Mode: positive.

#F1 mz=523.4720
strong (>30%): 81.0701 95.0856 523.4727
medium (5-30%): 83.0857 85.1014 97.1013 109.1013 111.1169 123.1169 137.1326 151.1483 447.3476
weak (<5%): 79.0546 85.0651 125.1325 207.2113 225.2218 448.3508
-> Tentative composition C33H63O4+. RT = 5.4 min.
Peak assignments: 81.0701 = C6H9+ | 83.0857 = C6H11+ | 85.1014 = C6H13+ | 95.0856 = C7H11+ | 97.1013 = C7H13+ | 109.1013 = C8H13+ | 111.1169 = C8H15+ | 123.1169 = C9H15+ | 125.1325 = C9H17+ | 137.1326 = C10H17+ | 151.1483 = C11H19+ | 207.2113 = C15H27+ | 523.4727 = precursor

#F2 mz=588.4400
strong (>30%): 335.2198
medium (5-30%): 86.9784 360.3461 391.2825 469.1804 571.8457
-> Not annotated. RT = 6.1 min

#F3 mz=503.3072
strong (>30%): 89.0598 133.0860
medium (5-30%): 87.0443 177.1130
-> [M+H]+ of C22H46O12: undecaethylene glycol, OCCOCCOCCOCCOCCOCCOCCOCCOCCOCCOCCO. Class: Organooxygen compounds. RT = 2.3 min.
Peak assignments: 87.0443 = C4H7O2+ | 89.0598 = C4H9O2+ (*CCOCCO) | 133.0860 = C6H13O3+ (*CCOCCOCCO) | 177.1130 = C8H17O4+ (*CCOCCOCCOCCO)
Chance of each structure for C22H46O12 [M+H]+: undecaethylene glycol, OCCOCCOCCOCCOCCOCCOCCOCCOCCOCCOCCO (95%) | other (5%)

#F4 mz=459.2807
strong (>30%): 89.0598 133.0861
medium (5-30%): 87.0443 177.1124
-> [M+H]+ of C20H42O11: decaethylene glycol, OCCOCCOCCOCCOCCOCCOCCOCCOCCOCCO. Class: Organooxygen compounds. RT = 2.2 min.
Peak assignments: 87.0443 = C4H7O2+ | 89.0598 = C4H9O2+ (*CCOCCO) | 133.0861 = C6H13O3+ (*CCOCCOCCO) | 177.1124 = C8H17O4+ (*CCOCCOCCOCCO)
Chance of each structure for C20H42O11 [M+H]+: decaethylene glycol, OCCOCCOCCOCCOCCOCCOCCOCCOCCOCCO (92%) | other (8%)

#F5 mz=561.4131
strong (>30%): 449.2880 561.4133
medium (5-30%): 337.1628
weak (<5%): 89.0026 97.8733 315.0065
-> Composition C32H58NaO6+; not identified further. RT = 6.8 min.
Peak assignments: 337.1628 = C16H26NaO6+ | 449.2880 = C24H42NaO6+ | 561.4133 = precursor
Chance of each structure for C32H58O6 [M+Na]+: trioctyl pent-3-ene-1,2,5-tricarboxylate, CCCCCCCCOC(=O)CC=CC(CC(=O)OCCCCCCCC)C(=O)OCCCCCCCC (24%) | other (76%)

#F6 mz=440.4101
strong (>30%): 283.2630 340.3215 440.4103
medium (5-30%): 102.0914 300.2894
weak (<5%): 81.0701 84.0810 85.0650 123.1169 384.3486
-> Likely formula C27H53NO3 ([M+H]+, ion C27H54NO3+). Class: Fatty Acyls. RT = 5.4 min.
Peak assignments: 85.0650 = C5H9O+ | 102.0914 = C5H12NO+ | 123.1169 = C9H15+ | 283.2630 = C18H35O2+ | 300.2894 = C18H38NO2+ | 340.3215 = C21H42NO2+ | 440.4103 = precursor
Chance of each structure for C27H53NO3 [M+H]+: CCCCCCCCCCCCCCCC(=O)OCCN1C(C)(C)CC(O)CC1(C)C (in silico) (20%) | other (80%)

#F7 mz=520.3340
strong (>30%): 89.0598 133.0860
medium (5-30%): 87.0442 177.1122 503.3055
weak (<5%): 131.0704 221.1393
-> undecaethylene glycol, C22H46O12, [M+NH4]+, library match (level 2). SMILES OCCOCCOCCOCCOCCOCCOCCOCCOCCOCCOCCO. Belongs to Organic oxygen compounds > Organooxygen compounds. RT = 2.3 min.
Peak assignments: 87.0442 = C4H7O2+ | 89.0598 = C4H9O2+ (*CCOCCO) | 131.0704 = C6H11O3+ | 133.0860 = C6H13O3+ (*CCOCCOCCO) | 177.1122 = C8H17O4+ (*CCOCCOCCOCCO) | 221.1393 = C10H21O5+ (*CCOCCOCCOCCOCCO) | 503.3055 = C22H47O12+ loss of NH3

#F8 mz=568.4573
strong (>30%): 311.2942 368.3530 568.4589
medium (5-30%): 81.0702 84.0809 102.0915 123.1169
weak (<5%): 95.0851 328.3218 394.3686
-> Composition C33H62NO6+; not identified further. Class: Fatty Acyls. RT = 5.8 min.
Peak assignments: 81.0702 = C6H9+ | 84.0809 = C5H10N+ | 102.0915 = C5H12NO+ | 123.1169 = C9H15+ | 311.2942 = C20H39O2+ | 368.3530 = C23H46NO2+ | 394.3686 = C25H48NO2+ | 568.4589 = precursor

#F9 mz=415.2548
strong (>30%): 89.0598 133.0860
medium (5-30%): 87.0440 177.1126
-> [M+H]+ of C18H38O10: Nonaethylene glycol, OCCOCCOCCOCCOCCOCCOCCOCCOCCO. Class: Organooxygen compounds. RT = 2.1 min.
Peak assignments: 87.0440 = C4H7O2+ | 89.0598 = C4H9O2+ (*CCOCCO) | 133.0860 = C6H13O3+ (*CCOCCOCCO) | 177.1126 = C8H17O4+ (*CCOCCOCCOCCO)
Chance of each structure for C18H38O10 [M+H]+: Nonaethylene glycol, OCCOCCOCCOCCOCCOCCOCCOCCOCCO (92%) | other (8%)

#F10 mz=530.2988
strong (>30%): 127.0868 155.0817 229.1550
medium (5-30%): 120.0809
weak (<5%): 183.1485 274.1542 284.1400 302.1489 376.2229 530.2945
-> Likely formula C27H39N5O6 ([M+H]+, ion C27H40N5O6+). Class: Polypeptides. RT = 2.8 min.
Peak assignments: 120.0809 = C8H10N+ | 127.0868 = C6H11N2O+ | 155.0817 = C7H11N2O2+ | 183.1485 = C10H19N2O+ | 229.1550 = C11H21N2O3+ | 302.1489 = C16H20N3O3+ | 376.2229 = C20H30N3O4+ | 530.2945 = precursor
Chance of each structure for C27H39N5O6 [M+H]+: CCC(C)C(NC(=O)C1CCCN1C(=O)C(Cc1ccccc1)NC(=O)C1CCCN1C(=O)CN)C(=O)O (49%) | CC(C)CC(NC(=O)C1CCCN1C(=O)C(Cc1ccccc1)NC(=O)C1CCCN1C(=O)CN)C(=O)O (21%) | other (30%)

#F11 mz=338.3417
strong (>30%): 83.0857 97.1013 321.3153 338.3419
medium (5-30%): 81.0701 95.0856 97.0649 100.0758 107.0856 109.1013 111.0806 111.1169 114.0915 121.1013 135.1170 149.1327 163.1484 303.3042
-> Likely formula C22H43NO ([M+H]+, ion C22H44NO+). Class: Fatty Acyls. RT = 6.2 min.
Peak assignments: 81.0701 = C6H9+ | 83.0857 = C6H11+ | 95.0856 = C7H11+ | 97.0649 = C6H9O+ | 97.1013 = C7H13+ | 100.0758 = C5H10NO+ | 107.0856 = C8H11+ | 109.1013 = C8H13+ | 111.0806 = C7H11O+ | 111.1169 = C8H15+ | 114.0915 = C6H12NO+ | 121.1013 = C9H13+ | 135.1170 = C10H15+ | 149.1327 = C11H17+ | 163.1484 = C12H19+ | 303.3042 = C22H39+ loss of H2O + NH3 | 321.3153 = C22H41O+ loss of NH3 | 338.3419 = precursor

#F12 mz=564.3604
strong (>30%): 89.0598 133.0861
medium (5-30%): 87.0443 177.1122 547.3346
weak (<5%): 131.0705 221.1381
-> Neutral formula C24H50O13 ([M+NH4]+); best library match dodecaethylene glycol, SMILES OCCOCCOCCOCCOCCOCCOCCOCCOCCOCCOCCOCCO. Belongs to Organooxygen compounds. RT = 2.3 min.
Peak assignments: 87.0443 = C4H7O2+ | 89.0598 = C4H9O2+ (*CCOCCO) | 131.0705 = C6H11O3+ | 133.0861 = C6H13O3+ (*CCOCCOCCO) | 177.1122 = C8H17O4+ (*CCOCCOCCOCCO) | 221.1381 = C10H21O5+ (*CCOCCOCCOCCOCCO) | 547.3346 = C24H51O13+ loss of NH3

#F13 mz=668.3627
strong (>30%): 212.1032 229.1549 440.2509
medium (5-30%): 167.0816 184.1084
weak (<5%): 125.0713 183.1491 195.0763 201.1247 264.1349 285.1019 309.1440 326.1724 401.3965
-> Likely formula C30H49N7O10 ([M+H]+, ion C30H50N7O10+). Class: Peptidomimetics. RT = 2.4 min.
Peak assignments: 167.0816 = C8H11N2O2+ | 184.1084 = C8H14N3O2+ | 201.1247 = C9H17N2O3+ | 212.1032 = C9H14N3O3+ | 229.1549 = C11H21N2O3+

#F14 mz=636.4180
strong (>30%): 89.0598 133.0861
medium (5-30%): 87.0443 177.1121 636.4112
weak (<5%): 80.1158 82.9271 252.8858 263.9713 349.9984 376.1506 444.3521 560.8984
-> Likely formula C28H58O14 ([M+NH4]+, ion C28H62NO14+). Class: Organooxygen compounds. RT = 2.4 min.
Peak assignments: 87.0443 = C4H7O2+ | 89.0598 = C4H9O2+ | 133.0861 = C6H13O3+ | 177.1121 = C8H17O4+ | 636.4112 = precursor
Chance of each structure for C28H58O14 [M+NH4]+: CCOCCOCCOCCOCCOCCOCCOCCOCCOCCOCCOCCOCCOCCO (19%) | OCCOCCOCCOCCOCCOCCOCCCCOCCOCCOCCOCCOCCOCCO (in silico) (13%) | other (68%)

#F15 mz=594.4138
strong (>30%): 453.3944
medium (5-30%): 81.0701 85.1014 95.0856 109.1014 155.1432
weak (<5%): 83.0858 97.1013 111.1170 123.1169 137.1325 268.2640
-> Lipid: PE 25:0 (C30H60NO8P, [M+H]+). Only the total of carbons and double bonds is known. RT = 5.4 min.
Peak assignments: 81.0701 = C6H9+ | 83.0858 = C6H11+ | 85.1014 = C6H13+ | 95.0856 = C7H11+ | 97.1013 = C7H13+ | 109.1014 = C8H13+ | 137.1325 = C10H17+ | 155.1432 = C10H19O+ | 453.3944 = C28H53O4+

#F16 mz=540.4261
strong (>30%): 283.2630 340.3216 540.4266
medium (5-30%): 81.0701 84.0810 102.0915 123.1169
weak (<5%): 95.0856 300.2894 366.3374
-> Composition C31H58NO6+; not identified further. Class: Fatty Acyls. RT = 5.4 min.
Peak assignments: 81.0701 = C6H9+ | 84.0810 = C5H10N+ | 102.0915 = C5H12NO+ | 123.1169 = C9H15+ | 283.2630 = C18H35O2+ | 340.3216 = C21H42NO2+ | 540.4266 = precursor

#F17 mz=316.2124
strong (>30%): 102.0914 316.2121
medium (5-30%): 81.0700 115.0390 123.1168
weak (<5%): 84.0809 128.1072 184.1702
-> Likely formula C16H29NO5 ([M+H]+, ion C16H30NO5+). Class: Fatty Acyls. RT = 1.7 min.
Peak assignments: 81.0700 = C6H9+ | 102.0914 = C5H12NO+ | 115.0390 = C5H7O3+ | 123.1168 = C9H15+ | 128.1072 = C7H14NO+ | 316.2121 = precursor
Chance of each structure for C16H29NO5 [M+H]+: COC(=O)CCC(=O)OCCN1C(C)(C)CC(O)CC1(C)C (11%) | CC1(C)CC(OC(=O)CCCC(=O)O)CC(C)(C)N1CCO (in silico) (3%) | COC(=O)CCC(=O)OC1CC(C)(C)N(CCO)C(C)(C)C1 (in silico) (3%) | other (83%)

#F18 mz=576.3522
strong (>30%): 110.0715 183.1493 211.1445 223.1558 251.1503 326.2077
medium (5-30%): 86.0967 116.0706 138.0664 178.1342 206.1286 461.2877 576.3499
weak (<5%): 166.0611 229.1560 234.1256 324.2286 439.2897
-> Likely formula C28H45N7O6 ([M+H]+, ion C28H46N7O6+). Class: Polypeptides. RT = 2.3 min.
Peak assignments: 86.0967 = C5H12N+ | 110.0715 = C5H8N3+ | 116.0706 = C5H10NO2+ | 138.0664 = C6H8N3O+ | 178.1342 = C10H16N3+ | 183.1493 = C10H19N2O+ | 206.1286 = C11H16N3O+ | 211.1445 = C11H19N2O2+ | 223.1558 = C11H19N4O+ | 229.1560 = C11H21N2O3+ | 461.2877 = C23H37N6O4+ | 576.3499 = precursor
Chance of each structure for C28H45N7O6 [M+H]+: CC(C)CC(NC(=O)C1CCCN1C(=O)C(CC(C)C)NC(=O)C(N)Cc1cnc[nH]1)C(=O)N1CCCC1C(=O)O (30%) | CC(C)CC(N)C(=O)NC(Cc1cnc[nH]1)C(=O)N1CCCC1C(=O)NC(CC(C)C)C(=O)N1CCCC1C(=O)O (in silico) (4%) | other (66%)

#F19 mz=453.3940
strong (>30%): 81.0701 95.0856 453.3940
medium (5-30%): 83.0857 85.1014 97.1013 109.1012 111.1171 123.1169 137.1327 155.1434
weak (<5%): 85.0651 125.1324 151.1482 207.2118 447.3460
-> Composition C28H53O4+; not identified further. Class: Glycerolipids. May be an in-source fragment of F15. RT = 5.5 min.
Peak assignments: 81.0701 = C6H9+ | 83.0857 = C6H11+ | 85.1014 = C6H13+ | 95.0856 = C7H11+ | 97.1013 = C7H13+ | 109.1012 = C8H13+ | 111.1171 = C8H15+ | 123.1169 = C9H15+ | 137.1327 = C10H17+ | 155.1434 = C10H19O+ | 453.3940 = precursor

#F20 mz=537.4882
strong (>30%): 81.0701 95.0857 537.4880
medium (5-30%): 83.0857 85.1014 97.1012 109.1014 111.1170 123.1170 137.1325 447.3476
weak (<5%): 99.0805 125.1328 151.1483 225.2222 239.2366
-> Precursor ion composition C34H65O4+; no structure assigned. RT = 7.7 min.
Peak assignments: 81.0701 = C6H9+ | 83.0857 = C6H11+ | 85.1014 = C6H13+ | 95.0857 = C7H11+ | 97.1012 = C7H13+ | 109.1014 = C8H13+ | 111.1170 = C8H15+ | 123.1170 = C9H15+ | 125.1328 = C9H17+ | 137.1325 = C10H17+ | 151.1483 = C11H19+ | 239.2366 = C16H31O+ | 537.4880 = precursor

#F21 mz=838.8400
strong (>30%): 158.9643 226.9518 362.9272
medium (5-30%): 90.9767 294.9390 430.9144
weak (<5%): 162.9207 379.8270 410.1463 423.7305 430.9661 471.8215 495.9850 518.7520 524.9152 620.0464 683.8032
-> Unknown. RT = 7.0 min

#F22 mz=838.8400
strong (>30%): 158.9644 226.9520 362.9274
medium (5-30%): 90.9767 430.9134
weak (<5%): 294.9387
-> Unknown. RT = 7.1 min

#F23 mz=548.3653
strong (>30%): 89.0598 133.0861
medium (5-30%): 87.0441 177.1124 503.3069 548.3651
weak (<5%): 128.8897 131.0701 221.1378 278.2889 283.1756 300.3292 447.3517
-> Likely formula C24H50O12 ([M+NH4]+, ion C24H54NO12+). Class: Organooxygen compounds. RT = 2.3 min.
Peak assignments: 87.0441 = C4H7O2+ | 89.0598 = C4H9O2+ | 133.0861 = C6H13O3+ | 177.1124 = C8H17O4+ | 503.3069 = C22H47O12+ loss of C2H7N | 548.3651 = precursor
Chance of each structure for C24H50O12 [M+NH4]+: CCOCCOCCOCCOCCOCCOCCOCCOCCOCCOCCOCCO (in silico) (13%) | other (87%)

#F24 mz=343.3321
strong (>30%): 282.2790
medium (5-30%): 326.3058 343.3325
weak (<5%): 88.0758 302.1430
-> Likely formula C20H42N2O2 ([M+H]+, ion C20H43N2O2+). RT = 5.1 min.
Peak assignments: 282.2790 = C18H36NO+ loss of C2H7NO | 326.3058 = C20H40NO2+ loss of NH3 | 343.3325 = precursor
Chance of each structure for C20H42N2O2 [M+H]+: N-[2-(2-hydroxyethylamino)ethyl]hexadecanamide, CCCCCCCCCCCCCCCC(=O)NCCNCCO (16%) | CCCCCCCCCCCCCCCC(=O)N(CCN)CCO (in silico) (6%) | other (78%)

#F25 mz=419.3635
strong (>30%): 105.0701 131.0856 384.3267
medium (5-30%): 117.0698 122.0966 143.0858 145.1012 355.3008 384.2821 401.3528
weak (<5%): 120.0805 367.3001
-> Likely formula C26H46N2O2 ([M+H]+, ion C26H47N2O2+). RT = 4.8 min.
Peak assignments: 105.0701 = C8H9+ | 117.0698 = C9H9+ | 122.0966 = C8H12N+ | 131.0856 = C10H11+ | 143.0858 = C11H11+ | 145.1012 = C11H13+ | 355.3008 = C25H39O+ loss of CH8N2O | 384.3267 = C26H42NO+ loss of H2O + NH3 | 401.3528 = C26H45N2O+ loss of H2O

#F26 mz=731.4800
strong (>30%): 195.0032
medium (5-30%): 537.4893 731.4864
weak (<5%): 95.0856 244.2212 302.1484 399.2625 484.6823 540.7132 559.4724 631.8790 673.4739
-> Likely formula C37H73O10P ([M+Na]+, ion C37H73NaO10P+). Class: Glycerophospholipids. RT = 7.5 min.
Peak assignments: 195.0032 = C3H9NaO6P+ | 537.4893 = C34H65O4+ | 731.4864 = precursor

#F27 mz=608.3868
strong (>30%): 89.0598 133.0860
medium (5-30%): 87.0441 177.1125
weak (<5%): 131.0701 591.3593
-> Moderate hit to HO-PEG13-OH, OCCOCCOCCOCCOCCOCCOCCOCCOCCOCCOCCOCCOCCO; C26H54O14 as [M+NH4]+. The formula is firmer than the structure. RT = 2.4 min.
Peak assignments: 87.0441 = C4H7O2+ | 89.0598 = C4H9O2+ | 133.0860 = C6H13O3+ | 177.1125 = C8H17O4+

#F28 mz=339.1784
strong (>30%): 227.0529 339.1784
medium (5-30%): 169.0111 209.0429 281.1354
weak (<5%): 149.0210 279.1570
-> Likely formula C16H28O6 ([M+Na]+, ion C16H28NaO6+). RT = 4.9 min.
Peak assignments: 149.0210 = C6H6NaO3+ | 169.0111 = C5H6NaO5+ | 209.0429 = C8H10NaO5+ | 227.0529 = C8H12NaO6+ | 281.1354 = C13H22NaO5+ loss of C3H6O | 339.1784 = precursor

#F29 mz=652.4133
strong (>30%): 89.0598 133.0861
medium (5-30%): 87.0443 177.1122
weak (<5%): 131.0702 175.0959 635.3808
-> C28H58O15, [M+NH4]+: HO-PEG14-OH or an isomer (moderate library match). OCCOCCOCCOCCOCCOCCOCCOCCOCCOCCOCCOCCOCCOCCO. RT = 2.5 min.
Peak assignments: 87.0443 = C4H7O2+ | 89.0598 = C4H9O2+ | 131.0702 = C6H11O3+ | 133.0861 = C6H13O3+ | 175.0959 = C8H15O4+ | 177.1122 = C8H17O4+

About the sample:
Mass spectrometer: Q Exactive
Study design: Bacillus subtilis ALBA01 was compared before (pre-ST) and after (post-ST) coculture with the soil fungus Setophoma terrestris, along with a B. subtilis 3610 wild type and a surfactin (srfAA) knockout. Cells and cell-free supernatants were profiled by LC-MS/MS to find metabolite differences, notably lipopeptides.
Run type: blank
Dataset: Bacilus subtilis fungus interaction II
